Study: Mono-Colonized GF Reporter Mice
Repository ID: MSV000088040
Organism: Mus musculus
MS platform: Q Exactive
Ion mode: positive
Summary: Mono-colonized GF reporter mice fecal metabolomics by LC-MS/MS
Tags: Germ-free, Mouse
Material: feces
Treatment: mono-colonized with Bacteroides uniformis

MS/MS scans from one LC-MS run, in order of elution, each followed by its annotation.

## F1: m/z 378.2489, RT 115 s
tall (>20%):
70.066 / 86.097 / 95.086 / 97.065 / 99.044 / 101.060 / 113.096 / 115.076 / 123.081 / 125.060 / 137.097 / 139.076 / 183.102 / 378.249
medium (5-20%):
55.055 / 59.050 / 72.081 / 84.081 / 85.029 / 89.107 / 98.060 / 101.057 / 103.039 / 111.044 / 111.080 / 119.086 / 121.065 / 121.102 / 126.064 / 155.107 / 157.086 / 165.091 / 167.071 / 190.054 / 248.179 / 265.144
Ion formula C18H36NO7+; adduct and structure open.
Peaks: 378.249 precursor; 265.144 C15H21O4+; 183.102 C10H15O3+; 167.071 C9H11O3+; 165.091 C10H13O2+; 157.086 C8H13O3+; 155.107 C9H15O2+; 139.076 C8H11O2+; 125.060 C7H9O2+; 121.065 C8H9O+; 119.086 C9H11+; 115.076 C6H11O2+; 113.096 C7H13O+; 111.080 C7H11O+; 111.044 C6H7O2+; 103.039 C4H7O3+; 101.060 C5H9O2+; 99.044 C5H7O2+; 97.065 C6H9O+; 95.086 C7H11+; 85.029 C4H5O2+; 59.050 C3H7O+; 55.055 C4H7+

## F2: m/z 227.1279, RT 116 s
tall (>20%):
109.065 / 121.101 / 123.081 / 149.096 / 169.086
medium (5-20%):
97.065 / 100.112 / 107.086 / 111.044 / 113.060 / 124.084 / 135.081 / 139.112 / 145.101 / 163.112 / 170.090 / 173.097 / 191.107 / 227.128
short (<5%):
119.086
Ion formula C12H19O4+; adduct and structure open.
Peaks: 227.128 precursor; 191.107 C12H15O2+ loss of 2 H2O; 173.097 C12H13O+ loss of 3 H2O; 169.086 C9H13O3+ loss of C3H6O; 163.112 C11H15O+ loss of CH2O2 + H2O; 149.096 C10H13O+ loss of C2H6O3; 145.101 C11H13+ loss of CH6O4; 139.112 C9H15O+ loss of C3H4O3; 135.081 C9H11O+ loss of C3H8O3; 119.086 C9H11+; 113.060 C6H9O2+; 111.044 C6H7O2+; 109.065 C7H9O+; 107.086 C8H11+; 97.065 C6H9O+

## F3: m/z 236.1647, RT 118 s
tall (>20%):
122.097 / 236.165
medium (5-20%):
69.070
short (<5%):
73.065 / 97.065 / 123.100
Ion formula C14H22NO2+; adduct and structure open.
Peaks: 236.165 precursor; 122.097 C8H12N+; 97.065 C6H9O+; 73.065 C4H9O+; 69.070 C5H9+
Possible structures for C14H22NO2 [M]+ (probability): 6-(2,4,6-trimethylpyridin-1-ium-1-yl)hexanoic acid, Cc1cc(C)[n+](CCCCCC(=O)O)c(C)c1, p=0.13; CCc1ccc(C)[n+](CCCCCC(=O)O)c1 (in silico), p=0.06; none of these, p=0.81

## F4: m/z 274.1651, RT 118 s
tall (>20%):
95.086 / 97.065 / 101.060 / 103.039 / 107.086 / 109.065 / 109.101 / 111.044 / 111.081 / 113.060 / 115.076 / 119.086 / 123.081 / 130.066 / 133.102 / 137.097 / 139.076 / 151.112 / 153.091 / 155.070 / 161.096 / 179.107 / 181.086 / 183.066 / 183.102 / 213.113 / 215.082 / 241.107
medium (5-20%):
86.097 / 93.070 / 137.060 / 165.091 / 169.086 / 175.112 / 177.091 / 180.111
Ion formula C13H24NO5+; adduct and structure open.
Peaks: 213.113 C11H17O4+ loss of C2H7NO; 183.102 C10H15O3+ loss of C3H9NO2; 181.086 C10H13O3+ loss of C3H11NO2; 179.107 C11H15O2+ loss of C2H9NO3; 177.091 C11H13O2+ loss of C2H11NO3; 175.112 C12H15O+ loss of CH9NO4; 169.086 C9H13O3+; 165.091 C10H13O2+; 161.096 C11H13O+; 155.070 C8H11O3+; 153.091 C9H13O2+; 151.112 C10H15O+; 139.076 C8H11O2+; 137.060 C8H9O2+; 133.102 C10H13+; 119.086 C9H11+; 115.076 C6H11O2+; 113.060 C6H9O2+; 111.081 C7H11O+; 111.044 C6H7O2+; 109.101 C8H13+; 109.065 C7H9O+; 107.086 C8H11+; 103.039 C4H7O3+; 101.060 C5H9O2+; 97.065 C6H9O+; 95.086 C7H11+; 93.070 C7H9+

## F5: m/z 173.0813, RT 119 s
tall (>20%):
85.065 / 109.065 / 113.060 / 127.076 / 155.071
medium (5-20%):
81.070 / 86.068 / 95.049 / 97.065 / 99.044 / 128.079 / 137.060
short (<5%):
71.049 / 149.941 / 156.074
Likely formula C8H12O4 ([M+H]+, ion C8H13O4+).
Peaks: 155.071 C8H11O3+ loss of H2O; 137.060 C8H9O2+ loss of 2 H2O; 127.076 C7H11O2+ loss of CH2O2; 113.060 C6H9O2+ loss of C2H4O2; 109.065 C7H9O+ loss of CH2O2 + H2O; 99.044 C5H7O2+ loss of C3H6O2; 97.065 C6H9O+ loss of C2H4O3; 95.049 C6H7O+ loss of C2H6O3; 85.065 C5H9O+ loss of C3H4O3; 81.070 C6H9+ loss of C2H4O4; 71.049 C4H7O+

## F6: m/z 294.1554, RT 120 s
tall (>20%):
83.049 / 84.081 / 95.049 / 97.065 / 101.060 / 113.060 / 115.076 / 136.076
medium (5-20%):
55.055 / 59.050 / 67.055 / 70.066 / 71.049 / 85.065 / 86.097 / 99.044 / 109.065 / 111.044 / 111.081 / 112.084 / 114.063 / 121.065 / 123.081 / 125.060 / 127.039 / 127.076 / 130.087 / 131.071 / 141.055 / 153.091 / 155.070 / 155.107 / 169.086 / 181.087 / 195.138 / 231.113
Ion formula C12H24NO7+; adduct and structure open.
Peaks: 181.087 C10H13O3+; 169.086 C9H13O3+; 155.107 C9H15O2+; 155.070 C8H11O3+; 153.091 C9H13O2+; 141.055 C7H9O3+; 131.071 C6H11O3+; 127.076 C7H11O2+; 127.039 C6H7O3+; 125.060 C7H9O2+; 121.065 C8H9O+; 115.076 C6H11O2+; 113.060 C6H9O2+; 111.081 C7H11O+; 111.044 C6H7O2+; 109.065 C7H9O+; 101.060 C5H9O2+; 99.044 C5H7O2+; 97.065 C6H9O+; 95.049 C6H7O+; 85.065 C5H9O+; 83.049 C5H7O+; 71.049 C4H7O+; 67.055 C5H7+; 59.050 C3H7O+; 55.055 C4H7+

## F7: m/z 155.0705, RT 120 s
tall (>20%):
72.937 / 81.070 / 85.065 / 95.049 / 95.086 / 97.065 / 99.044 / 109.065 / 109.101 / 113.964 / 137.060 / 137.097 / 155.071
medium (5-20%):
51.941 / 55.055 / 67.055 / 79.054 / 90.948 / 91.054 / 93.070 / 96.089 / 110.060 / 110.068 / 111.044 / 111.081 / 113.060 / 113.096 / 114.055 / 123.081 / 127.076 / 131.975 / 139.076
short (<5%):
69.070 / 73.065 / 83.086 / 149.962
Ion formula C8H11O3+; adduct and structure open. May be an in-source fragment of F4.
Peaks: 155.071 precursor; 137.060 C8H9O2+ loss of H2O; 127.076 C7H11O2+ loss of CO; 113.060 C6H9O2+ loss of C2H2O; 111.081 C7H11O+ loss of CO2; 111.044 C6H7O2+ loss of C2H4O; 109.065 C7H9O+ loss of CH2O2; 99.044 C5H7O2+ loss of C3H4O; 97.065 C6H9O+ loss of C2H2O2; 95.049 C6H7O+ loss of C2H4O2; 93.070 C7H9+ loss of CH2O3; 91.054 C7H7+ loss of CH2O2 + H2O; 85.065 C5H9O+ loss of C3H2O2; 83.086 C6H11+ loss of C2O3; 81.070 C6H9+ loss of C2H2O3; 79.054 C6H7+ loss of C2H4O3; 73.065 C4H9O+ loss of C4H2O2; 69.070 C5H9+ loss of C3H2O3; 67.055 C5H7+ loss of C3H4O3; 55.055 C4H7+

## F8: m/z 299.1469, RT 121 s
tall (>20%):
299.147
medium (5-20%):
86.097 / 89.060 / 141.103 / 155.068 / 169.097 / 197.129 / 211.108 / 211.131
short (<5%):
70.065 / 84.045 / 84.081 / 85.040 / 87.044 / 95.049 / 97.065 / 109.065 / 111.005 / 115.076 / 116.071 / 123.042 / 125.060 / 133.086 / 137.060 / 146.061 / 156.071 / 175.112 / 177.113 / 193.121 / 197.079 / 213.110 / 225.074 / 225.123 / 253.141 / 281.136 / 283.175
Formula C11H18N6O4 ([M+H]+), rings plus double bonds: 6. No structure assigned.
Peaks: 299.147 precursor; 281.136 C11H17N6O3+ loss of H2O; 253.141 C10H17N6O2+ loss of CH2O2; 225.074 C7H9N6O3+ loss of C4H10O; 211.131 C8H15N6O+ loss of C3H4O3; 197.079 C6H9N6O2+; 169.097 C8H13N2O2+; 141.103 C7H13N2O+; 133.086 C6H13O3+; 125.060 C7H9O2+; 116.071 C5H10NO2+; 115.076 C6H11O2+; 109.065 C7H9O+; 97.065 C6H9O+; 95.049 C6H7O+; 89.060 C4H9O2+; 87.044 C4H7O2+; 86.097 C5H12N+; 85.040 C3H5N2O+; 84.081 C5H10N+; 84.045 C4H6NO+; 70.065 C4H8N+
